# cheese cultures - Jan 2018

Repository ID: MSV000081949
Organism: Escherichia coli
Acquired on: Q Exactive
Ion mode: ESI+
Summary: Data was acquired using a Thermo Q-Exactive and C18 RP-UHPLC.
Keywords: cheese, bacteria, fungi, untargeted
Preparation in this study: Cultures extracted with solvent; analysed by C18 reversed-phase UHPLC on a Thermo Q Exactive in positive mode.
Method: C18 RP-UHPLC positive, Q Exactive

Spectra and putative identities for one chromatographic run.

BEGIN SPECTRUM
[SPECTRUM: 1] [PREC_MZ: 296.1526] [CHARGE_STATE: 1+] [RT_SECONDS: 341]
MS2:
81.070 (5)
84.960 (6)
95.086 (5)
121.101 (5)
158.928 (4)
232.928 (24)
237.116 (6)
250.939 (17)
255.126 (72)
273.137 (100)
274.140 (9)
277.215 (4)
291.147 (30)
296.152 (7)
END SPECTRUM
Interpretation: No confident match or formula.

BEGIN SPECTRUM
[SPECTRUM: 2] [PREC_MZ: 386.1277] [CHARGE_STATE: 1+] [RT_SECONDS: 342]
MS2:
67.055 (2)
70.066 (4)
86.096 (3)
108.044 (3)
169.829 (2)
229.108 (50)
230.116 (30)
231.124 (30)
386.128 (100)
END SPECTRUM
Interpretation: C18H20N5O3S+; most likely C18H19N5O3S as [M+H]+. No structure assigned. Likely class: Benzene and substituted derivatives. (p = 0.97).
Peak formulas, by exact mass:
386.128 precursor
231.124 C12H15N4O+
230.116 C12H14N4O+•
229.108 C12H13N4O+
108.044 C6H6NO+
86.096 C5H12N+
70.066 C4H8N+
67.055 C5H7+
Structure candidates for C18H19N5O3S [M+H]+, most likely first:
Nc1ccc(S(=O)(=O)Nc2nc3ccccc3nc2N2CCOCC2)cc1, p=11%
other, p=89%

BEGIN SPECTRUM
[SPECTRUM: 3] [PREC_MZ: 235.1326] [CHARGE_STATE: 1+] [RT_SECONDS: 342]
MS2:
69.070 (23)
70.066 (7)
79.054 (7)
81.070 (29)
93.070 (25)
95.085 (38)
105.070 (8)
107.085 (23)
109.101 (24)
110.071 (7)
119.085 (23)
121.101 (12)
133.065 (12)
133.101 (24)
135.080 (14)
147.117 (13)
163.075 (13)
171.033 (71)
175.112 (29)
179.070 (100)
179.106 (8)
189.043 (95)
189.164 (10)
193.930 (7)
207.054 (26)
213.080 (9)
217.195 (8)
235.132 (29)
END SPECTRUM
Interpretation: Ion formula C14H19O3+; adduct and structure open. (p = 0.99).
Peak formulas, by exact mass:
235.132 precursor
179.106 C11H15O2+ (C3H4O lost)
179.070 C10H11O3+ (C4H8 lost)
175.112 C12H15O+ (C2H4O2 lost)
163.075 C10H11O2+ (C4H8O lost)
147.117 C11H15+ (C3H4O3 lost)
135.080 C9H11O+
133.101 C10H13+
133.065 C9H9O+
121.101 C9H13+
119.085 C9H11+
109.101 C8H13+
107.085 C8H11+
105.070 C8H9+
95.085 C7H11+
93.070 C7H9+
81.070 C6H9+
79.054 C6H7+
69.070 C5H9+

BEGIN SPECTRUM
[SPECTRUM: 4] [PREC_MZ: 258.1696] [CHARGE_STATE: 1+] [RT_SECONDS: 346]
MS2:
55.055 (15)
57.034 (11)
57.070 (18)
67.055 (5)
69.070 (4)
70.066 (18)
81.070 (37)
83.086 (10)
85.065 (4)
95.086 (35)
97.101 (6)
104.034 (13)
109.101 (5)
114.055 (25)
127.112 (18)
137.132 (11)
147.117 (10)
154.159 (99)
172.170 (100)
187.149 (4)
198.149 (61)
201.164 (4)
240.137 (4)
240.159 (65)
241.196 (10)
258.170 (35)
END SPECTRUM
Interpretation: Ion formula C13H24NO4+; adduct and structure open. (p = 0.97).
Peak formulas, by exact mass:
258.170 precursor
240.159 C13H22NO3+ (H2O lost)
198.149 C11H20NO2+ (C2H4O2 lost)
172.170 C10H22NO+ (C3H2O3 lost)
154.159 C10H20N+
147.117 C11H15+
137.132 C10H17+
127.112 C8H15O+
114.055 C5H8NO2+
109.101 C8H13+
104.034 C3H6NO3+
97.101 C7H13+
95.086 C7H11+
85.065 C5H9O+
83.086 C6H11+
81.070 C6H9+
70.066 C4H8N+
69.070 C5H9+
67.055 C5H7+
57.070 C4H9+
57.034 C3H5O+
55.055 C4H7+

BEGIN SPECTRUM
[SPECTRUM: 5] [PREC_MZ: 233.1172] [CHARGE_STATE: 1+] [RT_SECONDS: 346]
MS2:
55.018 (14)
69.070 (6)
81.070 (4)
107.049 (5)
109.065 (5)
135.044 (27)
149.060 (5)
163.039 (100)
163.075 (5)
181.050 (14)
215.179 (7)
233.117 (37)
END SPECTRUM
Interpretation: Ion formula C14H17O3+; adduct and structure open. (p = 1.00).
Peak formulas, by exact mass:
233.117 precursor
163.075 C10H11O2+ (C4H6O lost)
163.039 C9H7O3+ (C5H10 lost)
149.060 C9H9O2+ (C5H8O lost)
135.044 C8H7O2+ (C6H10O lost)
109.065 C7H9O+
107.049 C7H7O+
81.070 C6H9+
69.070 C5H9+
55.018 C3H3O+

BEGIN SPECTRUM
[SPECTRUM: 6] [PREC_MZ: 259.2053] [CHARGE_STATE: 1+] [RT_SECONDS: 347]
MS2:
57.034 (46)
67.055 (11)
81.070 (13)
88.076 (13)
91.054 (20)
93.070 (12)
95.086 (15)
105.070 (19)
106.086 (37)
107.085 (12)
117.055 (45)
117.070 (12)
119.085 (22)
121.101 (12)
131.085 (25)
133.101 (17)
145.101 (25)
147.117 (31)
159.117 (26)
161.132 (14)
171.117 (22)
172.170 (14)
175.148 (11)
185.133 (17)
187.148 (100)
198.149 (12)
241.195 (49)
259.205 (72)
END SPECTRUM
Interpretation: Ion formula C18H27O+; adduct and structure open. (p = 1.00).
Peak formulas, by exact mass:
259.205 precursor
241.195 C18H25+ (H2O lost)
187.148 C14H19+ (C4H8O lost)
185.133 C14H17+ (C4H10O lost)
175.148 C13H19+ (C5H8O lost)
171.117 C13H15+ (C5H12O lost)
161.132 C12H17+ (C6H10O lost)
159.117 C12H15+
147.117 C11H15+
145.101 C11H13+
133.101 C10H13+
131.085 C10H11+
121.101 C9H13+
119.085 C9H11+
117.070 C9H9+
107.085 C8H11+
105.070 C8H9+
95.086 C7H11+
93.070 C7H9+
91.054 C7H7+
81.070 C6H9+
67.055 C5H7+
57.034 C3H5O+

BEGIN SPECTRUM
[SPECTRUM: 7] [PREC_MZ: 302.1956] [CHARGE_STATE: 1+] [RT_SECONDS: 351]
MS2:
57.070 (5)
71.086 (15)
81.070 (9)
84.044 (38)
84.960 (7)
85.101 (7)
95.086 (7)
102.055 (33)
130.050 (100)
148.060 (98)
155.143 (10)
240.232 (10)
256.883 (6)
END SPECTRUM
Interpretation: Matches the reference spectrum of Glu-C10:0. Formula C15H27NO5, ion [M+H]+, structure CCCCCCCCCC(=O)NC(CCC(=O)O)C(=O)O.
Peak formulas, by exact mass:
155.143 C10H19O+
148.060 C5H10NO4+
130.050 C5H8NO3+
102.055 C4H8NO2+
95.086 C7H11+
85.101 C6H13+
84.044 C4H6NO+
81.070 C6H9+
71.086 C5H11+
57.070 C4H9+

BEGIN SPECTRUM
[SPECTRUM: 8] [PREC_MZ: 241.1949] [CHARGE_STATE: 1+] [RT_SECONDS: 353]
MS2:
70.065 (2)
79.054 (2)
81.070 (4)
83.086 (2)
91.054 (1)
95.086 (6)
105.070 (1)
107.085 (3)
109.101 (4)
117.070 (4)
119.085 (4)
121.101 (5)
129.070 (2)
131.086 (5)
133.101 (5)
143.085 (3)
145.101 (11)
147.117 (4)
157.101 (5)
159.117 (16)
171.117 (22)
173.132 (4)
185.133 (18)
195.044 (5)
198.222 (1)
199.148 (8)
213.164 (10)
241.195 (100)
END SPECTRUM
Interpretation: Ion formula C18H25+; adduct and structure open. (p = 0.99).
Peak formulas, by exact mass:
241.195 precursor
213.164 C16H21+ (C2H4 lost)
199.148 C15H19+ (C3H6 lost)
185.133 C14H17+ (C4H8 lost)
173.132 C13H17+ (C5H8 lost)
171.117 C13H15+ (C5H10 lost)
159.117 C12H15+ (C6H10 lost)
157.101 C12H13+ (C6H12 lost)
147.117 C11H15+ (C7H10 lost)
145.101 C11H13+ (C7H12 lost)
143.085 C11H11+ (C7H14 lost)
133.101 C10H13+
131.086 C10H11+
129.070 C10H9+
121.101 C9H13+
119.085 C9H11+
117.070 C9H9+
109.101 C8H13+
107.085 C8H11+
105.070 C8H9+
95.086 C7H11+
91.054 C7H7+
83.086 C6H11+
81.070 C6H9+
79.054 C6H7+

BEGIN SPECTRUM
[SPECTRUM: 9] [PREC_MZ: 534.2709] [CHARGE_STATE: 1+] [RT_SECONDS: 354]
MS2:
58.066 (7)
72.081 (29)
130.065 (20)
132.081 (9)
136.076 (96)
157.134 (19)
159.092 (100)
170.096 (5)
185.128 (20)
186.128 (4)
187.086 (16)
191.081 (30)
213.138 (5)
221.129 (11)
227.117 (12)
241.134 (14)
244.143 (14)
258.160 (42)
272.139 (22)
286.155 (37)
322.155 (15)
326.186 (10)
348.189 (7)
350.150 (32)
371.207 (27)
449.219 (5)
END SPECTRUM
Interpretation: C29H36N5O5+; most likely C29H35N5O5 as [M+H]+. No structure assigned. Likely class: Carboxylic acids and derivatives. (p = 0.96).
Peak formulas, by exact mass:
449.219 C25H29N4O4+ (C4H7NO lost)
371.207 C20H27N4O3+
350.150 C20H20N3O3+
326.186 C19H24N3O2+
322.155 C19H20N3O2+
286.155 C16H20N3O2+
272.139 C15H18N3O2+
258.160 C15H20N3O+
244.143 C14H18N3O+
241.134 C15H17N2O+
227.117 C14H15N2O+
221.129 C12H17N2O2+
213.138 C14H17N2+
191.081 C10H11N2O2+
187.086 C11H11N2O+
186.128 C13H16N+
185.128 C9H17N2O2+
170.096 C12H12N+
159.092 C10H11N2+
157.134 C8H17N2O+
136.076 C8H10NO+
132.081 C9H10N+
130.065 C9H8N+
72.081 C4H10N+
58.066 C3H8N+

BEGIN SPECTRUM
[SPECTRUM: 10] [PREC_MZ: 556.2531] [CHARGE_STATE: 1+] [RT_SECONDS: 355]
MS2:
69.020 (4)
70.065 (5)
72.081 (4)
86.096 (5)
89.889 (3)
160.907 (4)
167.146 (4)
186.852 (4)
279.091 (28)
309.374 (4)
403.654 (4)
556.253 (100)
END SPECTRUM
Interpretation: C29H35N5NaO5+; most likely C29H35N5O5 as [M+Na]+. No structure assigned. Likely class: Carboxylic acids and derivatives. This ion alone may not settle the call. (p = 0.92).
Peak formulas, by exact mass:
556.253 precursor
279.091 C20H11N2+
86.096 C5H12N+
72.081 C4H10N+
70.065 C4H8N+

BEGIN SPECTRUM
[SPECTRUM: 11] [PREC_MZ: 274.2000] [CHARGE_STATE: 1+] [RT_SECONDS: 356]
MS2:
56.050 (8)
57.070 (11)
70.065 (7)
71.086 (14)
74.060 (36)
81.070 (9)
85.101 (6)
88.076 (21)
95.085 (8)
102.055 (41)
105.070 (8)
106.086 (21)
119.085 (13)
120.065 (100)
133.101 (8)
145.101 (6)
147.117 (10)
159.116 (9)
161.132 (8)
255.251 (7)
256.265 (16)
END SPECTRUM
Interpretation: C14H28NO4+; most likely C14H27NO4 as [M+H]+. No structure assigned. Likely class: Carboxylic acids and derivatives. (p = 0.94).
Peak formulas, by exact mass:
161.132 C12H17+
159.116 C12H15+
147.117 C11H15+
145.101 C11H13+
133.101 C10H13+
120.065 C4H10NO3+
119.085 C9H11+
106.086 C4H12NO2+
105.070 C8H9+
102.055 C4H8NO2+
95.085 C7H11+
88.076 C4H10NO+
85.101 C6H13+
81.070 C6H9+
74.060 C3H8NO+
71.086 C5H11+
70.065 C4H8N+
57.070 C4H9+
56.050 C3H6N+
Structure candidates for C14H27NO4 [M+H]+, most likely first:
Thr-C10:0, CCCCCCCCCC(=O)NC(C(=O)O)C(C)O (in silico), p=11%
other, p=89%

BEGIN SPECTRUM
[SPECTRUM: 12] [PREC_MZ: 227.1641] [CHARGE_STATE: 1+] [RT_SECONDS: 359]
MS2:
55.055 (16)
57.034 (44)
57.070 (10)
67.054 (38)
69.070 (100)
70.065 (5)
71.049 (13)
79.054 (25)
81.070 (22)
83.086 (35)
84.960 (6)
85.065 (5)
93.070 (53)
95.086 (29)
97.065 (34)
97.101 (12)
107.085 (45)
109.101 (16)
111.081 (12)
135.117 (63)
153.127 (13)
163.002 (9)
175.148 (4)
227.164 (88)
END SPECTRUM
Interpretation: Ion formula C13H23O3+; adduct and structure open. (p = 1.00).
Peak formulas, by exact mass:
227.164 precursor
153.127 C10H17O+ (C3H6O2 lost)
135.117 C10H15+ (C3H8O3 lost)
111.081 C7H11O+
109.101 C8H13+
107.085 C8H11+
97.101 C7H13+
97.065 C6H9O+
95.086 C7H11+
93.070 C7H9+
85.065 C5H9O+
83.086 C6H11+
81.070 C6H9+
79.054 C6H7+
71.049 C4H7O+
69.070 C5H9+
67.054 C5H7+
57.070 C4H9+
57.034 C3H5O+
55.055 C4H7+

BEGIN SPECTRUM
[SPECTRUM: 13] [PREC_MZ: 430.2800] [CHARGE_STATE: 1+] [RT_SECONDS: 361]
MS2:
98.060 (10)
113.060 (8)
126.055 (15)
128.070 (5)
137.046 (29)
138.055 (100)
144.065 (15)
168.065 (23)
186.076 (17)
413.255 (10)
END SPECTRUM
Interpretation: Ion formula C22H40NO7+; adduct and structure open. Likely class: Organooxygen compounds. (p = 0.99).
Peak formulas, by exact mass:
413.255 C22H37O7+ (NH3 lost)
186.076 C8H12NO4+
168.065 C8H10NO3+
144.065 C6H10NO3+
138.055 C7H8NO2+
128.070 C6H10NO2+
126.055 C6H8NO2+
113.060 C6H9O2+
98.060 C5H8NO+
Structure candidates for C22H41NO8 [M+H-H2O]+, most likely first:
CCCCCCCCCCCC(O)CC(=O)OC1C(O)C(CO)OC(O)C1NC(C)=O, p=9%
other, p=91%

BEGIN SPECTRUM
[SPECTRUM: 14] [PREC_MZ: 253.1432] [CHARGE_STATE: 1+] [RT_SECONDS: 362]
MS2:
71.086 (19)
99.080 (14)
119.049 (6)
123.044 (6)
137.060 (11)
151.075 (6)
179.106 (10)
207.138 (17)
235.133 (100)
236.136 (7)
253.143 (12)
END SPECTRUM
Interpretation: C14H21O4+; most likely C14H20O4 as [M+H]+. No structure assigned. (p = 0.97).
Peak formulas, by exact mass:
253.143 precursor
235.133 C14H19O3+ (H2O lost)
207.138 C13H19O2+ (CH2O2 lost)
179.106 C11H15O2+ (C3H6O2 lost)
151.075 C9H11O2+
137.060 C8H9O2+
123.044 C7H7O2+
119.049 C8H7O+
99.080 C6H11O+
71.086 C5H11+

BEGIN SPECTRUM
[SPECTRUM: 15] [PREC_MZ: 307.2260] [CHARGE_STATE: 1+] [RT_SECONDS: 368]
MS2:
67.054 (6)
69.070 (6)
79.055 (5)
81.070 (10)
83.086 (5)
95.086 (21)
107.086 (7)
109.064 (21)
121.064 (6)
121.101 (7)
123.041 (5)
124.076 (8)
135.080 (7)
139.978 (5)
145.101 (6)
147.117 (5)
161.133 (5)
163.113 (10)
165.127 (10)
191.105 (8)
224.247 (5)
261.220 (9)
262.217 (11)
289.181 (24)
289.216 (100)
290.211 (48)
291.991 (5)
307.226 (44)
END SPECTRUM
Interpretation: Ion formula C19H31O3+; adduct and structure open. (p = 0.93).
Peak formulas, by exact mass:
307.226 precursor
289.216 C19H29O2+ (H2O lost)
261.220 C18H29O+ (CH2O2 lost)
165.127 C11H17O+
161.133 C12H17+
147.117 C11H15+
145.101 C11H13+
135.080 C9H11O+
121.101 C9H13+
121.064 C8H9O+
109.064 C7H9O+
107.086 C8H11+
95.086 C7H11+
83.086 C6H11+
81.070 C6H9+
79.055 C6H7+
69.070 C5H9+
67.054 C5H7+
Structure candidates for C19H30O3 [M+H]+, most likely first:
Oxandrolone, CC12COC(=O)CC1CCC1C2CCC2(C)C1CCC2(C)O, p=28%
other, p=72%

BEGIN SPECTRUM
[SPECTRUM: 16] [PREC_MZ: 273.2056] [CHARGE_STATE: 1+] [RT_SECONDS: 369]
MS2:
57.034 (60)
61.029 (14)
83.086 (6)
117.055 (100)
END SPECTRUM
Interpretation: C15H29O4+; most likely C15H28O4 as [M+H]+. No structure assigned. (p = 0.94).
Peak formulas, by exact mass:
117.055 C5H9O3+
83.086 C6H11+
61.029 C2H5O2+
57.034 C3H5O+
Structure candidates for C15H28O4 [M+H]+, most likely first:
(2-nonyl-1,3-dioxolan-4-yl)methyl acetate, CCCCCCCCCC1OCC(COC(C)=O)O1, p=43%
other, p=57%

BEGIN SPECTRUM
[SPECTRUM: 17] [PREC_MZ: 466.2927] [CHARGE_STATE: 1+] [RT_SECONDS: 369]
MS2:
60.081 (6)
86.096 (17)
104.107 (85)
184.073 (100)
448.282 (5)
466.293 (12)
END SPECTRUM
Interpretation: lysophosphatidylcholine; LPC 14:1; C22H44NO7P; [M+H]+.
Peak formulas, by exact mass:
466.293 precursor
448.282 C22H43NO6P+ (H2O lost)
184.073 C5H15NO4P+
104.107 C5H14NO+
86.096 C5H12N+
60.081 C3H10N+

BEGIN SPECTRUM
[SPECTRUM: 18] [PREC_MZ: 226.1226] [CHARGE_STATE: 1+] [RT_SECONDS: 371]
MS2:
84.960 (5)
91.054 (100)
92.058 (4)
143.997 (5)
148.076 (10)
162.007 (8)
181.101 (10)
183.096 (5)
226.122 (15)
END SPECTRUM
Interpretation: Ion formula C15H16NO+; adduct and structure open. (p = 1.00).
Peak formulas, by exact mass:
226.122 precursor
181.101 C14H13+ (CH3NO lost)
148.076 C9H10NO+ (C6H6 lost)
91.054 C7H7+

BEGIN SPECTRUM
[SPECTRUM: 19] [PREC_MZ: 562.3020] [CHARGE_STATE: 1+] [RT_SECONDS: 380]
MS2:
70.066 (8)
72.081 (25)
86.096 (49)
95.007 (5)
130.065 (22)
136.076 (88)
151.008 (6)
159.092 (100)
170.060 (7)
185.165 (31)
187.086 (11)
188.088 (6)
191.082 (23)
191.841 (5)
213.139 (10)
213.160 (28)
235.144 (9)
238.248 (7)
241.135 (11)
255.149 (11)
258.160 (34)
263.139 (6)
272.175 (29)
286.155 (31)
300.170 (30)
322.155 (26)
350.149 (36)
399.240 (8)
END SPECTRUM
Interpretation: C31H40N5O5+; most likely C31H39N5O5 as [M+H]+. No structure assigned. Likely class: Carboxylic acids and derivatives. (p = 0.99).
Peak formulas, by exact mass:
399.240 C22H31N4O3+
350.149 C20H20N3O3+
322.155 C19H20N3O2+
300.170 C17H22N3O2+
286.155 C16H20N3O2+
272.175 C16H22N3O+
263.139 C14H19N2O3+
258.160 C15H20N3O+
255.149 C16H19N2O+
235.144 C13H19N2O2+
213.160 C11H21N2O2+
213.139 C14H17N2+
191.082 C10H11N2O2+
187.086 C11H11N2O+
185.165 C10H21N2O+
170.060 C11H8NO+
159.092 C10H11N2+
136.076 C8H10NO+
130.065 C9H8N+
86.096 C5H12N+
72.081 C4H10N+
70.066 C4H8N+

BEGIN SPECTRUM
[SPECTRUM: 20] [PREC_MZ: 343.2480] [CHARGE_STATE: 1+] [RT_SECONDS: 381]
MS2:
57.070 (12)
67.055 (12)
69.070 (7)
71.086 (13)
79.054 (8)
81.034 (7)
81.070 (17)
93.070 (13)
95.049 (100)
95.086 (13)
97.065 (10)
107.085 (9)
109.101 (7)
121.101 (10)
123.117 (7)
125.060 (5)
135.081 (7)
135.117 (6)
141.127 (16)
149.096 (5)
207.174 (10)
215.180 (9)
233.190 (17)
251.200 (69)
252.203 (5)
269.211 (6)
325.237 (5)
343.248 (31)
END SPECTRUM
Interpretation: Ion formula C19H35O5+; adduct and structure open. (p = 0.99).
Peak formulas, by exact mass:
343.248 precursor
325.237 C19H33O4+ (H2O lost)
269.211 C16H29O3+ (C3H6O2 lost)
251.200 C16H27O2+ (C3H8O3 lost)
233.190 C16H25O+
215.180 C16H23+
207.174 C14H23O+
149.096 C10H13O+
141.127 C9H17O+
135.117 C10H15+
135.081 C9H11O+
125.060 C7H9O2+
123.117 C9H15+
121.101 C9H13+
109.101 C8H13+
107.085 C8H11+
97.065 C6H9O+
95.086 C7H11+
95.049 C6H7O+
93.070 C7H9+
81.070 C6H9+
81.034 C5H5O+
79.054 C6H7+
71.086 C5H11+
69.070 C5H9+
67.055 C5H7+
57.070 C4H9+

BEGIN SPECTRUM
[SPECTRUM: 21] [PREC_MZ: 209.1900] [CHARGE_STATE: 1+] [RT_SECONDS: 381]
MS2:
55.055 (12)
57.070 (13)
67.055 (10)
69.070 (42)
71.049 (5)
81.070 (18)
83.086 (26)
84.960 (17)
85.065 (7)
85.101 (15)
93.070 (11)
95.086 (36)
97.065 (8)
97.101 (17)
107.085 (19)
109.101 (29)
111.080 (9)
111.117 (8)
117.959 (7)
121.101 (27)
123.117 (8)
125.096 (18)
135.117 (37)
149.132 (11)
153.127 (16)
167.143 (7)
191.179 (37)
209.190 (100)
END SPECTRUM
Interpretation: Ion formula C14H25O+; adduct and structure open. Likely class: Fatty Acyls. (p = 1.00).
Peak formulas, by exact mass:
209.190 precursor
191.179 C14H23+ (H2O lost)
167.143 C11H19O+ (C3H6 lost)
153.127 C10H17O+ (C4H8 lost)
149.132 C11H17+ (C3H8O lost)
135.117 C10H15+ (C4H10O lost)
125.096 C8H13O+ (C6H12 lost)
123.117 C9H15+ (C5H10O lost)
121.101 C9H13+ (C5H12O lost)
111.117 C8H15+ (C6H10O lost)
111.080 C7H11O+ (C7H14 lost)
109.101 C8H13+
107.085 C8H11+
97.101 C7H13+
97.065 C6H9O+
95.086 C7H11+
93.070 C7H9+
85.101 C6H13+
85.065 C5H9O+
83.086 C6H11+
81.070 C6H9+
71.049 C4H7O+
69.070 C5H9+
67.055 C5H7+
57.070 C4H9+
55.055 C4H7+

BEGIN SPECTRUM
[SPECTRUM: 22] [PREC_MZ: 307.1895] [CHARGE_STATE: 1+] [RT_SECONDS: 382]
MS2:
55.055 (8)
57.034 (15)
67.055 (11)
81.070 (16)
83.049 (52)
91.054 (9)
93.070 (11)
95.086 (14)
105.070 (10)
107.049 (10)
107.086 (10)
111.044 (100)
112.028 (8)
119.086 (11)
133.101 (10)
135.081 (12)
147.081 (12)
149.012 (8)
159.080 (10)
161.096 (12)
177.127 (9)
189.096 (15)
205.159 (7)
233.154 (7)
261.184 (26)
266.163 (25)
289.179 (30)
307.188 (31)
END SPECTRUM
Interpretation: Ion formula C18H27O4+; adduct and structure open. (p = 0.99).
Peak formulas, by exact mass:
307.188 precursor
289.179 C18H25O3+ (H2O lost)
261.184 C17H25O2+ (CH2O2 lost)
233.154 C15H21O2+ (C3H6O2 lost)
205.159 C14H21O+
177.127 C12H17O+
161.096 C11H13O+
159.080 C11H11O+
147.081 C10H11O+
135.081 C9H11O+
133.101 C10H13+
119.086 C9H11+
111.044 C6H7O2+
107.086 C8H11+
107.049 C7H7O+
105.070 C8H9+
95.086 C7H11+
93.070 C7H9+
91.054 C7H7+
83.049 C5H7O+
81.070 C6H9+
67.055 C5H7+
57.034 C3H5O+
55.055 C4H7+
